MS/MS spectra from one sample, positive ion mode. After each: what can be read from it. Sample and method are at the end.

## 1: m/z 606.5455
56.0502:88 C3H6N+;60.0450:48 C2H6NO+;67.0549:82 C5H7+;69.0704:101 C5H9+;70.0657:47 C4H8N+;71.0860:82 C5H11+;81.0705:139 C6H9+;83.0860:73 C6H11+;90.9772:90;95.0859:105 C7H11+;97.1014:82 C7H13+;109.1017:61 C8H13+;121.1014:132 C9H13+;133.1012:88 C10H13+;250.2527:471 C17H32N+;262.2528:711 C18H32N+;280.2636:1000 C18H34NO+;281.2665:81;316.3001:86 C22H38N+;334.3102:91;465.3938:86 C29H53O4+;570.5234:80
Annotation: C38H72NO4+; most likely C38H71NO4 as [M+H]+. No structure assigned. Confidence 0.95. It comes off at 2699 s.

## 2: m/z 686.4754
57.0342:59 C3H5O+;59.0499:395 C3H7O+;67.0549:215 C5H7+;69.0706:63 C5H9+;81.0705:374 C6H9+;83.0860:69 C6H11+;87.0447:75 C4H7O2+;90.9770:102;95.0859:401 C7H11+;97.1015:186 C7H13+;101.0599:88 C5H9O2+;107.0856:69 C8H11+;109.1013:189 C8H13+;121.1014:105 C9H13+;123.1172:79 C9H15+;135.1169:282 C10H15+;149.1326:92 C11H17+;235.2036:76;237.2212:110 C16H29O+;341.0940:54;545.4558:1000;546.4583:103
Annotation: phosphatidylethanolamine; PE 32:3; C37H68NO8P; [M+H]+. It comes off at 2701 s.

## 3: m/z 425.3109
57.0342:79 C3H5O+;57.0707:85 C4H9+;59.0499:1000 C3H7O+;69.0706:40;71.0861:109 C5H11+;81.0704:37;83.0860:33;85.1017:57 C6H13+;86.0970:39;89.0602:44 C4H9O2+;90.9772:28;95.0860:26;101.0601:136 C5H9O2+;117.0912:217 C6H13O2+;155.0704:66 C8H11O3+;175.1334:28;212.9050:31;266.2477:42;270.8911:23;274.9059:34;365.1928:76;411.2579:78
Annotation: PPG (7), CC(O)COC(C)COC(C)COC(C)COC(C)COC(C)COC(C)CO or a close isomer (C21H44O8, [M+H]+). Confidence 0.90. It comes off at 2703 s.
Ranked candidates for C21H44O8 [M+H]+: PPG (7), CC(O)COC(C)COC(C)COC(C)COC(C)COC(C)COC(C)CO 47%; something else 53%

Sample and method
Source: Vulcanidas insolatus
Acquired on: Q Exactive
Preparation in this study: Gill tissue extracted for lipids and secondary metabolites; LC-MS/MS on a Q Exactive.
Material: gill tissue
Data set: Bathymodiolus comp
Repository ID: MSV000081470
